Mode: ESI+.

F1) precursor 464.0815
97.0287(25) C5H5O2+
136.0619(104) C5H6N5+ protonated adenine
162.0770(108)
192.0513(48) C7H6N5O2+
206.0670(59) C8H8N5O2+
234.0624(57) C9H8N5O3+
252.0727(999) C9H10N5O4+
253.0744(62)
Neutral formula C14H18N5O11P ([M+H]+); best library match 2-[[9-[(2S,3S,4R,5R)-3,4-dihydroxy-5-(phosphonooxymethyl)oxolan-2-yl]purin-6-yl]amino]butanedioic acid, SMILES O=C(O)CC(Nc1ncnc2c1ncn2C1OC(COP(=O)(O)O)C(O)C1O)C(=O)O. Isomers are not excluded. Retention 0.4 min.

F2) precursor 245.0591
92.0495(69) C6H6N+
120.0445(276) C7H6NO+
137.0722(63)
142.0321(70) C6H8NOS+
163.0862(73) C9H11N2O+ (loss of H2O3S)
164.0706(210) C9H10NO2+ (loss of H3NO2S)
245.0592(999) precursor
C9H13N2O4S+; most likely C9H12N2O4S as [M+H]+. No structure assigned. Retention 0.5 min.

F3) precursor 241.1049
100.0440(47)
181.0468(188) C7H10NaO4+ (loss of C3H8O)
209.0788(563) C9H14NaO4+ (loss of CH4O)
210.0803(66)
241.1043(999) precursor
Ion formula C10H18NaO5+; adduct and structure open. Retention 2.5 min.

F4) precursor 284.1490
51.9223(43)
55.0184(360) C3H3O+
55.0548(60) C4H7+
84.0446(67) C4H6NO+
85.0285(63) C4H5O2+
91.0545(52) C7H7+
111.0804(944) C7H11O+
115.1252(61)
137.0964(256) C9H13O+
154.1225(233) C9H16NO+
233.9006(216)
238.1436(107) C13H20NO3+ (loss of CH2O2)
284.1494(999) precursor
Ion formula probably C14H22NO5+. Retention 4.1 min.

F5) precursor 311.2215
55.0548(120) C4H7+
67.0546(270) C5H7+
71.0859(472) C5H11+
81.0336(97) C5H5O+
81.0701(276) C6H9+
83.0858(284) C6H11+
93.0700(208) C7H9+
95.0492(223) C6H7O+
97.1012(121) C7H13+
99.0804(390) C6H11O+
107.0853(131) C8H11+
109.1014(282) C8H13+
125.0960(232) C8H13O+
133.1017(117) C10H13+
135.1168(91) C10H15+
139.1116(394) C9H15O+
151.1118(252) C10H15O+
163.1122(359) C11H15O+
195.1368(117)
275.1993(223)
293.2108(999) C18H29O3+ (loss of H2O)
311.2209(93) precursor
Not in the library, but it fragments like FA 18:3;O offset by +15.9949 = +O. (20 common, 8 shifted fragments) Ion C18H31O4+, neutral C18H30O4. The formula is firmer than the structure. Retention 4.7 min.

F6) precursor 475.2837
57.0705(72) C4H9+
58.0613(73)
76.0220(360) C2H6NS+
102.0819(62)
116.0170(125) C4H6NOS+
144.0114(102) C5H6NO2S+
151.0580(270) C9H11S+
162.0220(658) C5H8NO3S+
169.0692(164) C9H13OS+
169.1224(101) C10H17O2+
179.0485(999)
279.2333(148)
368.2729(79)
412.1700(77)
457.2727(426) C23H41N2O5S+ (loss of H2O)
Ion formula C23H43N2O6S+; adduct and structure open. Likely class: Carboxylic acids and derivatives. Retention 4.8 min.
Possible structures for C23H42N2O6S [M+H]+ (probability): O=C(O)CCCCCCCCCCCCCCCCC(=O)NC(CS)C(=O)NCC(=O)O (in silico) (0.08) | CCCCCCCCCCCCC=CC(SCC(N)C(=O)NCC(=O)O)C(O)CC(=O)O (0.05) | other (0.87)

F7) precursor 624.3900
60.0814(31)
86.0969(165) C5H12N+
104.1006(26)
104.1073(105) C5H14NO+
125.0001(33)
136.1252(26)
184.0734(999) C5H15NO4P+
185.0776(49)
234.7730(30)
462.7111(31)
Ion formula C30H59NO10P+; adduct and structure open. Retention 6.3 min.

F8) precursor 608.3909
60.0812(23)
86.0965(150) C5H12N+
104.1069(119) C5H14NO+
125.0003(30)
184.0733(999) C5H15NO4P+
423.3108(21)
C30H59NO9P+; most likely C30H58NO9P as [M+H]+. No structure assigned. Likely class: Glycerophospholipids. Retention 6.7 min.

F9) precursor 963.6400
57.0706(34)
62.0605(215) C2H8NO+
71.0860(23)
95.0856(27)
184.0736(24)
310.3114(85) C20H40NO+
341.3050(999) C21H41O3+
342.3101(102)
421.2710(43)
464.3144(140)
482.3244(220) C23H49NO7P+
536.9071(21)
807.7652(21)
Ion formula C46H97N2O14P2+; adduct and structure open. Likely class: Glycerophospholipids. Retention 6.8 min.

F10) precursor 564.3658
57.0341(51) C3H5O+
69.0703(25)
71.0858(26)
81.0700(863) C6H9+
95.0855(28)
97.1013(26)
98.9842(33)
99.0808(37)
109.0646(26)
127.0752(299) C7H11O2+
135.1179(28)
145.0862(133) C7H13O3+
154.9422(30)
155.0108(132) C3H8O5P+
173.0449(36)
201.1121(999) C10H17O4+
228.9796(30)
266.2844(99) C18H36N+
316.1009(26)
341.3088(35)
364.2625(325) C18H39NO4P+
477.2300(163)
Lipid PE 23:1 (C28H54NO8P, [M+H]+); chains and positions are not fixed. Retention 7.0 min.

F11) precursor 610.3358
57.0340(49) C3H5O+
57.0704(155) C4H9+
67.0546(30)
69.0703(42) C5H9+
71.0857(221) C5H11+
81.0701(60) C6H9+
83.0856(27)
85.0285(665) C4H5O2+
85.1013(105) C6H13+
88.0395(28)
95.0857(108) C7H11+
97.1012(37)
109.1013(56) C8H13+
155.0110(47) C3H8O5P+
159.0652(104) C7H11O4+
184.0734(42) C5H15NO4P+
239.0310(33)
425.3260(999) C25H45O5+
426.3311(128)
543.8441(28)
Ion formula C28H53NO11P+; adduct and structure open. Likely class: Glycerophospholipids. Retention 7.3 min.

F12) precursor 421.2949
67.0547(116) C5H7+
71.0495(316) C4H7O+
71.0859(418) C5H11+
79.0544(211) C6H7+
81.0701(328) C6H9+
91.0544(61) C7H7+
93.0700(325) C7H9+
95.0855(227) C7H11+
99.0805(290) C6H11O+
105.0697(65) C8H9+
107.0856(175) C8H11+
109.1014(109) C8H13+
121.1012(240) C9H13+
135.1165(265) C10H15+
147.1166(114) C11H15+
149.1328(161) C11H17+
151.1116(139) C10H15O+
161.1326(125) C12H17+
179.1430(999) C12H19O+
184.0740(65)
277.2162(475) C18H29O2+
421.2917(296) precursor
Ion formula C25H41O5+; adduct and structure open. Retention 7.3 min.

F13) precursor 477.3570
57.0704(264) C4H9+
67.0545(63) C5H7+
71.0859(224) C5H11+
79.0544(340) C6H7+
81.0336(217) C5H5O+
81.0701(263) C6H9+
83.0858(110) C6H11+
85.1012(123) C6H13+
86.0966(240)
95.0857(263) C7H11+
97.1015(70) C7H13+
109.0648(250) C7H9O+
109.1009(79) C8H13+
116.9568(56)
137.0598(999) C8H9O2+
173.0565(54)
341.3078(73)
346.1223(57)
394.0737(59)
477.3571(254) precursor
The ion is best explained as C29H49O5+. Retention 7.4 min.

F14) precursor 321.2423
55.0185(34) C3H3O+
55.0549(37) C4H7+
67.0547(81) C5H7+
79.0546(83) C6H7+
81.0704(82) C6H9+
93.0704(84) C7H9+
95.0856(156) C7H11+
97.1016(38) C7H13+
105.0705(31) C8H9+
107.0861(94) C8H11+
109.1016(43) C8H13+
119.0861(45) C9H11+
121.1014(43) C9H13+
123.0811(33) C8H11O+
125.0966(136) C8H13O+
131.0858(34) C10H11+
133.1015(40) C10H13+
149.0970(107) C10H13O+
151.1121(32) C10H15O+
219.1743(274)
275.2005(197) C18H27O2+ (loss of C2H6O)
321.2415(999) precursor
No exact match. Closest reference: FA 18:4;O ([M+H]+ 293.2111), shifted by +28.0313 (+C2H4). (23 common, 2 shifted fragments) That gives C20H32O3 ([M+H]+). The scaffold is a hypothesis. Retention 7.5 min.

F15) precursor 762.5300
86.0965(115) C5H12N+
89.0598(139)
124.9999(21)
133.0859(70)
184.0734(999) C5H15NO4P+
185.0770(44)
C40H77NO10P+; most likely C40H76NO10P as [M+H]+. No structure assigned. Retention 7.6 min.

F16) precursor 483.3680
55.0548(218) C4H7+
57.0704(426) C4H9+
67.0546(159) C5H7+
69.0702(145) C5H9+
71.0859(401) C5H11+
79.0547(38)
81.0702(267) C6H9+
83.0857(361) C6H11+
85.1013(245) C6H13+
95.0855(291) C7H11+
97.1013(779) C7H13+
107.0855(212) C8H11+
109.1013(175) C8H13+
123.1168(75) C9H15+
125.0961(999) C8H13O+
135.0808(35)
153.0913(77) C9H13O2+
171.1016(119) C9H15O3+
189.1122(625) C9H17O4+
227.1281(266) C12H19O4+
239.2379(83) C16H31O+
483.3674(679) precursor
C28H51O6+ fits the precursor and fragments; [M+H]+ of C28H50O6. Structure not assigned. Retention 8.4 min.

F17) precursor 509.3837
55.0547(333) C4H7+
57.0704(85) C4H9+
67.0547(289) C5H7+
69.0702(288) C5H9+
71.0860(85) C5H11+
81.0699(393) C6H9+
83.0857(663) C6H11+
93.0700(90) C7H9+
95.0856(337) C7H11+
97.1012(958) C7H13+
107.0856(368) C8H11+
109.1011(210) C8H13+
111.1169(81) C8H15+
121.1012(227) C9H13+
125.0962(999) C8H13O+
135.0804(89) C9H11O+
135.1168(121) C10H15+
171.1015(103) C9H15O3+
189.1125(650) C9H17O4+
227.1281(398) C12H19O4+
265.2513(87)
509.3842(615) precursor
Ion formula probably C30H53O6+. Retention 8.5 min.

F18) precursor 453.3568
57.0704(130) C4H9+
67.0547(72) C5H7+
69.0703(62) C5H9+
71.0858(79) C5H11+
81.0701(51) C6H9+
85.1013(80) C6H13+
95.0856(999) C7H11+
109.1013(53) C8H13+
381.3968(65)
453.3570(336) precursor
Ion formula probably C27H49O5+. Retention 8.8 min.

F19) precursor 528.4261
67.0546(358) C5H7+
73.0504(54)
81.0699(68) C6H9+
95.0856(151) C7H11+
99.9368(58)
109.1010(621) C8H13+
155.1070(126) C9H15O2+
173.1173(292) C9H17O3+
178.1173(69)
229.1434(999) C12H21O4+
305.7747(82)
339.2898(731) C21H39O3+
493.3877(284) C30H53O5+ (loss of H2O + NH3)
Ion formula C30H58NO6+; adduct and structure open. Likely class: Glycerolipids. Retention 9.0 min.

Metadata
Organism or sample type: Mus musculus
Mass spectrometer: Q Exactive
Sex: female
Method: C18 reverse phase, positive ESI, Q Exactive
Extract: methanol-water (1:1)
Material: uterine cervix
Data set: ABX 3D Mouse Plates 17-21
MassIVE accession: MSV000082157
